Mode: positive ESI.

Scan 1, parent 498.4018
{"peaks": [[81.0704, 6, "C6H9+"], [83.0860, 4], [85.1017, 14, "C6H13+"], [87.0445, 6, "C4H7O2+"], [89.0602, 70, "C4H9O2+"], [90.0635, 4], [95.0859, 6, "C7H11+"], [97.1015, 5, "C7H13+"], [107.0858, 3], [109.1014, 4, "C8H13+"], [117.0911, 3], [121.1014, 3], [133.0859, 40, "C6H13O3+"], [134.0893, 4], [144.1018, 8], [177.1120, 13, "C8H17O4+"], [209.1168, 6, "C12H17O3+"], [236.1489, 100, "C10H22NO5+"], [243.2315, 4, "C15H31O2+"], [327.2009, 7, "C14H31O8+"], [481.3756, 7, "C25H53O8+"], [482.3829, 26]]}
ID: Ion formula C25H56NO8+; adduct and structure open. Retention time: 5.4 min.

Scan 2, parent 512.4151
{"peaks": [[85.1017, 18, "C6H13+"], [87.0446, 4, "C4H7O2+"], [89.0602, 100, "C4H9O2+"], [90.0635, 5], [97.1016, 4, "C7H13+"], [99.1172, 3], [111.1171, 3], [117.0912, 5, "C6H13O2+"], [133.0859, 59, "C6H13O3+"], [134.0893, 4], [177.1120, 19, "C8H17O4+"], [221.1382, 4, "C10H21O5+"], [257.2470, 8, "C16H33O2+"], [301.2736, 5], [327.2008, 8, "C14H31O8+"], [495.3888, 13, "C26H55O8+"], [496.3923, 5]]}
ID: Ion formula C26H58NO8+; adduct and structure open. Retention time: 5.4 min.

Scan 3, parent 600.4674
{"peaks": [[85.1017, 17, "C6H13+"], [87.0446, 7, "C4H7O2+"], [89.0602, 100, "C4H9O2+"], [90.0634, 4], [97.1016, 4, "C7H13+"], [111.1171, 4], [117.0911, 8, "C6H13O2+"], [133.0859, 59, "C6H13O3+"], [134.0892, 4], [177.1120, 20, "C8H17O4+"], [221.1380, 4, "C10H21O5+"], [233.0780, 4], [257.2472, 6, "C16H33O2+"], [301.2734, 5, "C18H37O3+"], [415.2529, 4], [583.4409, 7, "C30H63O10+"], [584.4454, 3]]}
ID: Ion formula C30H66NO10+; adduct and structure open. Likely class: Organooxygen compounds. Retention time: 5.5 min.

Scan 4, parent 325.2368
{"peaks": [[79.0549, 18, "C6H7+"], [81.0704, 57, "C6H9+"], [83.0861, 32, "C6H11+"], [93.0704, 39, "C7H9+"], [95.0860, 100, "C7H11+"], [97.1016, 30, "C7H13+"], [99.0809, 31], [107.0858, 34, "C8H11+"], [109.1015, 68, "C8H13+"], [111.0807, 20, "C7H11O+"], [119.0857, 28, "C9H11+"], [121.1013, 47, "C9H13+"], [123.1170, 20, "C9H15+"], [125.0962, 29, "C8H13O+"], [133.1012, 30, "C10H13+"], [135.1168, 29, "C10H15+"], [137.0961, 33], [151.1117, 32, "C10H15O+"], [155.1065, 38, "C9H15O2+"], [275.2004, 35], [293.2107, 49], [307.2310, 21]]}
ID: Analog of 1-methyl-4-(6-methylhept-5-en-2-yl)-2,3-dioxabicyclo[2.2.2]oct-5-ene (CC(C)=CCCC(C)C12C=CC(C)(CC1)OO2); mass difference +88.0524, +C4H8O2. That gives C19H32O4 ([M+H]+). The formula is firmer than the structure. Retention time: 5.2 min.

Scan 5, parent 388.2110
{"peaks": [[81.0704, 13, "C6H9+"], [83.0861, 6, "C6H11+"], [93.0703, 7, "C7H9+"], [95.0860, 15, "C7H11+"], [97.0288, 5, "C5H5O2+"], [97.1016, 7, "C7H13+"], [105.0338, 30, "C7H5O+"], [105.0702, 4, "C8H9+"], [107.0858, 9, "C8H11+"], [109.1015, 11, "C8H13+"], [111.0807, 5, "C7H11O+"], [119.0856, 5, "C9H11+"], [121.1013, 7, "C9H13+"], [125.0962, 8, "C8H13O+"], [133.1027, 5], [135.1170, 5, "C10H15+"], [145.1014, 5, "C11H13+"], [147.1170, 4, "C11H15+"], [163.0752, 100, "C10H11O2+"], [164.0788, 8], [191.1070, 5, "C12H15O2+"], [217.1430, 13, "C11H21O4+"]]}
ID: Ion formula C22H30NO5+; adduct and structure open. Retention time: 5.3 min.

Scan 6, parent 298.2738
{"peaks": [[76.0399, 23, "C2H6NO2+"], [81.0704, 31, "C6H9+"], [83.0861, 24, "C6H11+"], [90.0554, 13, "C3H8NO2+"], [93.0703, 12, "C7H9+"], [95.0859, 32, "C7H11+"], [97.0652, 7, "C6H9O+"], [97.1016, 19, "C7H13+"], [107.0858, 11, "C8H11+"], [109.1014, 18, "C8H13+"], [111.1170, 7, "C8H15+"], [121.1013, 22, "C9H13+"], [123.1169, 11, "C9H15+"], [135.1168, 16, "C10H15+"], [149.1324, 8, "C11H17+"], [158.1902, 8, "C10H24N+"], [183.1378, 8, "C11H19O2+"], [186.2215, 8, "C12H28N+"], [219.2105, 7, "C16H27+"], [280.2677, 11], [281.2515, 14], [298.2741, 100, "C18H36NO2+ (precursor)"]]}
ID: Ion formula C18H36NO2+; adduct and structure open. Retention time: 5.4 min.

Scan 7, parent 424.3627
{"peaks": [[85.1017, 18, "C6H13+"], [89.0602, 100], [90.0634, 5], [97.1016, 4, "C7H13+"], [99.1172, 3], [133.0859, 50], [134.0892, 3], [151.0963, 4, "C6H15O4+"], [177.1120, 11], [239.1486, 17, "C10H23O6+"], [257.2472, 5], [322.3101, 29, "C21H40NO+"], [323.3130, 5], [407.3362, 24, "C22H47O6+"], [408.3397, 9]]}
ID: Ion formula C22H50NO6+; adduct and structure open. Likely class: Organooxygen compounds. Retention time: 5.4 min.

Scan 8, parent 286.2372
{"peaks": [[76.0399, 100, "C2H6NO2+"], [76.0763, 8], [81.0704, 11, "C6H9+"], [83.0860, 5], [85.1017, 11, "C6H13+"], [95.0859, 20, "C7H11+"], [97.1016, 5, "C7H13+"], [109.1014, 10, "C8H13+"], [111.1170, 4], [123.1169, 5, "C9H15+"], [211.2054, 10, "C14H27O+"]]}
ID: [M+H]+ of C16H31NO3. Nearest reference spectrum Gly-C14:0, CCCCCCCCCCCCCC(=O)NCC(=O)O; the fit is partial, so an isomer is as likely. Branching and double-bond position are not determined by this spectrum. Retention time: 5.3 min.

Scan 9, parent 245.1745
{"peaks": [[79.0548, 9], [81.0704, 9, "C6H9+"], [83.0861, 17, "C6H11+"], [93.0703, 12, "C7H9+"], [97.1016, 71, "C7H13+"], [98.1049, 6], [107.0858, 39, "C8H11+"], [109.1015, 5, "C8H13+"], [121.1013, 12], [124.0871, 6], [125.0962, 100, "C8H13O+"], [126.0995, 10], [135.0804, 33], [139.1116, 14], [143.1065, 5, "C8H15O2+ (piece *CCCCCC(=O)OCC)"], [153.0909, 32], [171.1015, 9, "C9H15O3+"], [171.1378, 16, "C10H19O2+ (piece *CCCCCCCC(=O)OCC)"], [199.1323, 4, "C11H19O3+"], [217.1433, 99, "C11H21O4+"], [218.1466, 15], [231.1588, 7]]}
ID: Putatively Diethyl azelate (C13H24O4, [M+H]+): CCOC(=O)CCCCCCCC(=O)OCC No standard was run, so an isomer is possible. Retention time: 5.2 min.

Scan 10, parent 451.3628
{"peaks": [[85.1017, 18, "C6H13+"], [87.0446, 3], [89.0602, 100], [90.0635, 5], [97.1016, 3], [133.0860, 41], [134.0893, 3], [177.1120, 10], [283.1748, 4, "C12H27O7+"]]}
ID: Ion formula C24H51O7+; adduct and structure open. Likely class: Organooxygen compounds. Retention time: 5.4 min.

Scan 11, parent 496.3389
{"peaks": [[81.0705, 5, "C6H9+"], [85.1017, 4], [86.0969, 15, "C5H12N+"], [89.0602, 14], [93.0703, 6, "C7H9+"], [95.0859, 6, "C7H11+"], [99.0444, 4, "C5H7O2+"], [104.1073, 76, "C5H14NO+"], [105.1105, 4], [107.0858, 6, "C8H11+"], [109.0650, 4], [109.1015, 5, "C8H13+"], [124.9999, 7, "C2H6O4P+"], [125.0961, 5, "C8H13O+"], [133.0859, 8], [184.0732, 100, "C5H15NO4P+"], [185.0768, 6], [236.1489, 31], [416.3057, 5], [478.3284, 6, "C24H49NO6P+"], [480.3691, 7], [496.3396, 20, "C24H51NO7P+ (precursor)"]]}
ID: lysophosphatidylcholine; LPC 16:0; C24H50NO7P; [M+H]+. Branching and the place of the chain on the backbone are not determined. Retention time: 5.2 min.

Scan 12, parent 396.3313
{"peaks": [[81.0704, 9, "C6H9+"], [83.0861, 7, "C6H11+"], [85.0289, 45, "C4H5O2+"], [85.1017, 26, "C6H13+"], [89.0602, 100, "C4H9O2+"], [90.0634, 5], [93.0703, 5, "C7H9+"], [95.0860, 7, "C7H11+"], [97.0652, 9, "C6H9O+"], [97.1015, 5, "C7H13+"], [107.0858, 5, "C8H11+"], [109.1014, 6, "C8H13+"], [121.1013, 6, "C9H13+"], [125.0598, 9, "C7H9O2+"], [133.0859, 55, "C6H13O3+"], [135.1168, 5, "C10H15+"], [143.0702, 5, "C7H11O3+"], [177.1120, 10, "C8H17O4+"], [229.2157, 6], [239.1485, 20, "C10H23O6+"], [379.3052, 33, "C20H43O6+"], [380.3088, 9]]}
ID: C20H46NO6+; most likely C20H42O6 as [M+NH4]+. No structure assigned. Likely class: Organooxygen compounds. Retention time: 5.3 min.
Chance of each structure for C20H42O6 [M+NH4]+: 2-[2-[2-[2-(2-decoxyethoxy)ethoxy]ethoxy]ethoxy]ethanol, CCCCCCCCCCOCCOCCOCCOCCOCCO: 0.52; CCCCC(C)CCCCOCCOCCOCCOCCOCCO: 0.06; CCCCCCC(C)CCOCCOCCOCCOCCOCCO: 0.05; CC(C)CCCCCCCOCCOCCOCCOCCOCCO: 0.04; CCCCCC(C)CCCOCCOCCOCCOCCOCCO: 0.04; not listed: 0.29

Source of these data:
Organism or sample type: Homo sapiens
MS platform: Q Exactive
Study design: Untargeted LC-MS/MS of human skin swabs collected after people interacted with public drinking fountains, as a course project.
This injection: material: skin swab
Dataset: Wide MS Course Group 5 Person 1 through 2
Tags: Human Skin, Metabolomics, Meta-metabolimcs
